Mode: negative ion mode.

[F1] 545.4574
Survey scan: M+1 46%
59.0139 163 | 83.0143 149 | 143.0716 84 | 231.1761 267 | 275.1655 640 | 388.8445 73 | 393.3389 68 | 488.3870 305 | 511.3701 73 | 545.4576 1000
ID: Ion formula C35H61O4-; adduct and structure open. (p = 0.97). Retention time: 13.9 min. CE 30.
Fragment ions: m/z 59.0139 C2H3O2- | m/z 83.0143 C4H3O2- | m/z 143.0716 C7H11O3- | m/z 231.1761 C16H23O- | m/z 275.1655 C17H23O3- | m/z 488.3870 C31H52O4-• | m/z 545.4576 precursor

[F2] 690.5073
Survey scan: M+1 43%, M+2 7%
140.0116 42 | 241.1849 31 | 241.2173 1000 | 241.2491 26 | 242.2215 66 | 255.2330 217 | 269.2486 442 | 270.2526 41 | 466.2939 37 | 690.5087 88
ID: [M-H]- of PE 32:0, C37H74NO8P (rule-based lipid annotation). Retention time: 13.3 min. CE 30.
Fragment ions: m/z 140.0116 C2H7NO4P- | m/z 241.2173 C15H29O2- | m/z 255.2330 C16H31O2- | m/z 269.2486 C17H33O2- | m/z 690.5087 precursor

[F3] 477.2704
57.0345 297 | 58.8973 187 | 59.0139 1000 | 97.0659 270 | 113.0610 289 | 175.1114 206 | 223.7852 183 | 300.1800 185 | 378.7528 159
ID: Ion formula C23H41O10-; adduct and structure open. This ion alone may not settle the call. (p = 0.91). Retention time: 14.0 min. CE 30.
Fragment ions: m/z 57.0345 C3H5O- | m/z 59.0139 C2H3O2- | m/z 97.0659 C6H9O- | m/z 113.0610 C6H9O2-

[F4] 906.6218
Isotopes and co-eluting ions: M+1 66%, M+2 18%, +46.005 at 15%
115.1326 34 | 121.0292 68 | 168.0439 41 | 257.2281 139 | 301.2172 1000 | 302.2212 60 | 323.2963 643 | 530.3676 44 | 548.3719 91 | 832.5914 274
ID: Likely formula C49H86NO8P ([M+CH3COO]-, ion C51H89NO10P-). (p = 0.99). Retention time: 13.6 min. CE 30.
Fragment ions: m/z 121.0292 C7H5O2- | m/z 168.0439 C4H11NO4P- | m/z 257.2281 C19H29- | m/z 301.2172 C20H29O2- | m/z 323.2963 C21H39O2- | m/z 548.3719 C28H55NO7P-

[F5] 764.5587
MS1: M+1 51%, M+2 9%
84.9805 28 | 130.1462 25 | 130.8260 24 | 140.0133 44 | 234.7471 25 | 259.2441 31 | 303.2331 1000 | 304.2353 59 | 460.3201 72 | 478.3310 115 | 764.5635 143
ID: Likely formula C44H80NO7P ([M-H]-, ion C44H79NO7P-). (p = 1.00). Retention time: 14.4 min. CE 30.
Fragment ions: m/z 303.2331 C20H31O2- | m/z 460.3201 C24H47NO5P- | m/z 478.3310 C24H49NO6P- | m/z 764.5635 precursor

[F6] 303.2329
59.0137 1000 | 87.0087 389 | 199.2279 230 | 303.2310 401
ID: Ion formula C20H31O2-; adduct and structure open. May be an in-source fragment. (p = 0.95). Retention time: 13.7 min. CE 30.
Fragment ions: m/z 59.0137 C2H3O2- | m/z 303.2310 precursor

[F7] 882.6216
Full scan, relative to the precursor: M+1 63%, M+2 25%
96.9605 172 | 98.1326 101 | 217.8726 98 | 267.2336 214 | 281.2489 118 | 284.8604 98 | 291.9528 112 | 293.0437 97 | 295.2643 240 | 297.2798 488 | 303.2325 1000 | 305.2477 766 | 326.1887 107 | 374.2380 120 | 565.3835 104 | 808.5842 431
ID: phosphatidylcholine; PC 39:4; C47H86NO8P; [M+CH3COO]-. Retention time: 14.2 min. CE 30.
Fragment ions: m/z 267.2336 C17H31O2- | m/z 281.2489 C18H33O2- | m/z 293.0437 C10H14O8P- | m/z 295.2643 C19H35O2- | m/z 297.2798 C19H37O2- | m/z 303.2325 C20H31O2- | m/z 305.2477 C20H33O2- | m/z 326.1887 C17H29NO3P- | m/z 808.5842 C46H83NO8P-

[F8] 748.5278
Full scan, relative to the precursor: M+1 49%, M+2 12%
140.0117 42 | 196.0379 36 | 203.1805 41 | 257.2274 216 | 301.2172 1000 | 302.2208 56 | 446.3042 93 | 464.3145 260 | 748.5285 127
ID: Ion formula C43H75NO7P-; adduct and structure open. (p = 1.00). Retention time: 13.9 min. CE 30.
Fragment ions: m/z 140.0117 C2H7NO4P- | m/z 203.1805 C15H23- | m/z 257.2274 C19H29- | m/z 301.2172 C20H29O2- | m/z 446.3042 C23H45NO5P- | m/z 464.3145 C23H47NO6P- | m/z 748.5285 precursor

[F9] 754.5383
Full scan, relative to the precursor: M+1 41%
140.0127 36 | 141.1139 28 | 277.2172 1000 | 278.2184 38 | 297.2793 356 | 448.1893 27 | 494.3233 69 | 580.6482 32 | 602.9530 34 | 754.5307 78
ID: [M-H]- of PE 18:3_19:0, C42H78NO8P (rule-based lipid annotation). Retention time: 14.5 min. CE 30.
Fragment ions: m/z 277.2172 C18H29O2- | m/z 297.2793 C19H37O2- | m/z 754.5307 precursor

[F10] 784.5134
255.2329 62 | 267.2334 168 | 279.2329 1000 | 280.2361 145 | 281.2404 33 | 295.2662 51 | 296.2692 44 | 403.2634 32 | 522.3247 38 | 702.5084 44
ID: Likely formula C42H76NO10P ([M-H]-, ion C42H75NO10P-). Likely class: Glycerophospholipids. (p = 0.97). Retention time: 13.1 min. CE 30.
Fragment ions: m/z 255.2329 C16H31O2- | m/z 267.2334 C17H31O2- | m/z 279.2329 C18H31O2- | m/z 702.5084 C38H73NO8P-

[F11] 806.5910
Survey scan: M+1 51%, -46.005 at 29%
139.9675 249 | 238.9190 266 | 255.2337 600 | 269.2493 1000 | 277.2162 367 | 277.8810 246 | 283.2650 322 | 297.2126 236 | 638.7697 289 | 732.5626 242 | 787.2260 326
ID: Ion formula C43H85NO10P-; adduct and structure open. Likely class: Glycerophospholipids. (p = 0.96). Retention time: 14.4 min. CE 30.
Fragment ions: m/z 255.2337 C16H31O2- | m/z 269.2493 C17H33O2- | m/z 283.2650 C18H35O2-

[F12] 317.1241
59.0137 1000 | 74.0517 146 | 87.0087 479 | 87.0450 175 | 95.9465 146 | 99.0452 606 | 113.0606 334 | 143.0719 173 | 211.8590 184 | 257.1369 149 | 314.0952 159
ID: Ion formula C14H21O8-; adduct and structure open. (p = 0.98). Retention time: 14.1 min. CE 30.
Fragment ions: m/z 59.0137 C2H3O2- | m/z 87.0087 C3H3O3- | m/z 87.0450 C4H7O2- | m/z 99.0452 C5H7O2- | m/z 113.0606 C6H9O2- | m/z 143.0719 C7H11O3-

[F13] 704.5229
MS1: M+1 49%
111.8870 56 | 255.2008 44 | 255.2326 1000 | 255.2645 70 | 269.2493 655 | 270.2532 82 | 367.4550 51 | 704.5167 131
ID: Lipid PE 33:0 (C38H76NO8P, [M-H]-); chains and positions are not fixed. (p = 0.91). Retention time: 14.2 min. CE 30.
Fragment ions: m/z 255.2326 C16H31O2- | m/z 269.2493 C17H33O2- | m/z 704.5167 precursor

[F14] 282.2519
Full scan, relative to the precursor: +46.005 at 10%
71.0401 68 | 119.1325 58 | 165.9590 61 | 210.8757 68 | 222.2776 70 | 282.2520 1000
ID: No confident match or formula. Retention time: 13.5 min. CE 30.

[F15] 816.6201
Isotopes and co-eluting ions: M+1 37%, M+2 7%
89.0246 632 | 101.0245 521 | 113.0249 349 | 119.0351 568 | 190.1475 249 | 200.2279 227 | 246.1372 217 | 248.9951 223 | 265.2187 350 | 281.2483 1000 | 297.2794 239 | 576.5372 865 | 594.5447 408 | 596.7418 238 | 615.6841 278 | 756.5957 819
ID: Likely formula C43H83NO9 ([M+CH3COO]-, ion C45H86NO11-). (p = 0.94). Retention time: 14.3 min. CE 30.
Fragment ions: m/z 89.0246 C3H5O3- | m/z 101.0245 C4H5O3- | m/z 113.0249 C5H5O3- | m/z 119.0351 C4H7O4- | m/z 281.2483 C18H33O2- | m/z 297.2794 C19H37O2- | m/z 576.5372 C37H70NO3-

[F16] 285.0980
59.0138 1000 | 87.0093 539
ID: Ion formula C13H17O7-; adduct and structure open. (p = 0.92). Retention time: 13.9 min. CE 30.
Fragment ions: m/z 59.0138 C2H3O2- | m/z 87.0093 C3H3O3-

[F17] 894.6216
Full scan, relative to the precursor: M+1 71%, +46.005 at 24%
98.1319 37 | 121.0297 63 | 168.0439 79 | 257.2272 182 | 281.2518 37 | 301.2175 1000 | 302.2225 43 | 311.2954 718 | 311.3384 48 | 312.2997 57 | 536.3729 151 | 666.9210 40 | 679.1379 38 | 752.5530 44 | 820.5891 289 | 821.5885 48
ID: Fragments are those of a phosphatidylcholine. Mass fits PC 20:0_20:5, C48H86NO8P, as [M+CH3COO]-. Double-bond positions are not determined. Retention time: 14.4 min. CE 30.
Fragment ions: m/z 121.0297 C7H5O2- | m/z 168.0439 C4H11NO4P- | m/z 257.2272 C19H29- | m/z 301.2175 C20H29O2- | m/z 311.2954 C20H39O2- | m/z 536.3729 C27H55NO7P-

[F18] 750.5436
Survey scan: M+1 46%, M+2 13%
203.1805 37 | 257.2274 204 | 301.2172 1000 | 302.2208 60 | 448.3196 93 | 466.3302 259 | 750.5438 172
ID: Likely formula C43H78NO7P ([M-H]-, ion C43H77NO7P-). (p = 1.00). Retention time: 14.3 min. CE 30.
Fragment ions: m/z 257.2274 C19H29- | m/z 301.2172 C20H29O2- | m/z 448.3196 C23H47NO5P- | m/z 466.3302 C23H49NO6P- | m/z 750.5438 precursor

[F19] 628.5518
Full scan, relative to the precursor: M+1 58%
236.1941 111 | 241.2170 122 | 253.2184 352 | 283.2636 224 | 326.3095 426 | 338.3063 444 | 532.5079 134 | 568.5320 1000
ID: Likely formula C35H71NO4 ([M+CH3COO]-, ion C37H74NO6-). (p = 0.98). Retention time: 13.6 min. CE 30.
Fragment ions: m/z 241.2170 C15H29O2- | m/z 283.2636 C18H35O2- | m/z 338.3063 C21H40NO2- | m/z 568.5320 C35H70NO4-

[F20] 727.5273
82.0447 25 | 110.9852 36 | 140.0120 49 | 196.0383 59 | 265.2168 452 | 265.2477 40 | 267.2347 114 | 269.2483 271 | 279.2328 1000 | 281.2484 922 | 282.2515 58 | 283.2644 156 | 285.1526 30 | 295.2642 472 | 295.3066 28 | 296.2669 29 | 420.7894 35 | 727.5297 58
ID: Likely formula C41H77O8P ([M-H]-, ion C41H76O8P-). Likely class: Glycerophospholipids. (p = 0.95). Retention time: 13.4 min. CE 30.
Chance of each structure for C41H77O8P [M-H]-: CCCCCC=CCC=CCCCCCCCCCC(=O)OC(COC(=O)CCCCCCCCCCCCCCCC)COP(=O)(O)OC (0.10) | CCCCCCCCC=CCCCCCCCC(=O)OCC(COP(=O)(O)OC)OC(=O)CCCCCCCC=CCCCCCCCCC (0.08) | CCCCC=CCC=CCCCCCCCC(=O)OC(COC(=O)CCCCCCCCCCCCCCCCCC)COP(=O)(O)OCC (0.06) | CCCCC=CCC=CCCCCCCCC(=O)OC(COC(=O)CCCCCCCCCCCCCCCCCCC)COP(=O)(O)OC (0.04) | something else (0.72)
Fragment ions: m/z 265.2168 C17H29O2- | m/z 269.2483 C17H33O2- | m/z 279.2328 C18H31O2- | m/z 281.2484 C18H33O2- | m/z 283.2644 C18H35O2- | m/z 295.2642 C19H35O2- | m/z 727.5297 precursor

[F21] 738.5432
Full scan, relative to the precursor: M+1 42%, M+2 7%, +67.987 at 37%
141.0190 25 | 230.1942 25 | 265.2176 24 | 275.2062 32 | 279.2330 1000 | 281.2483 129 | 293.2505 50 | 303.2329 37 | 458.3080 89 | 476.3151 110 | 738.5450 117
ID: Tentative composition C42H77NO7P-. Retention time: 14.5 min. CE 30.
Fragment ions: m/z 279.2330 C18H31O2- | m/z 281.2483 C18H33O2- | m/z 476.3151 C24H47NO6P- | m/z 738.5450 precursor

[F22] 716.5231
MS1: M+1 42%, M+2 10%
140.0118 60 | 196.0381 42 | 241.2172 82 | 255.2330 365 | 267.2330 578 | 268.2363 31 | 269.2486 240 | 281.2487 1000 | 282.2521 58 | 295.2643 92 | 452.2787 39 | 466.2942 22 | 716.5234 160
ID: Fragments are those of a phosphatidylethanolamine. Mass fits PE 34:1, C39H76NO8P, as [M-H]-. Retention time: 13.9 min. CE 30.
Fragment ions: m/z 140.0118 C2H7NO4P- | m/z 196.0381 C5H11NO5P- | m/z 241.2172 C15H29O2- | m/z 255.2330 C16H31O2- | m/z 267.2330 C17H31O2- | m/z 269.2486 C17H33O2- | m/z 281.2487 C18H33O2- | m/z 295.2643 C19H35O2- | m/z 716.5234 precursor

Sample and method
MS platform: Thermo Orbitrap ID-X Tribrid
Method: negative mode lipidomics, C18
Run type: pooled QC
Sample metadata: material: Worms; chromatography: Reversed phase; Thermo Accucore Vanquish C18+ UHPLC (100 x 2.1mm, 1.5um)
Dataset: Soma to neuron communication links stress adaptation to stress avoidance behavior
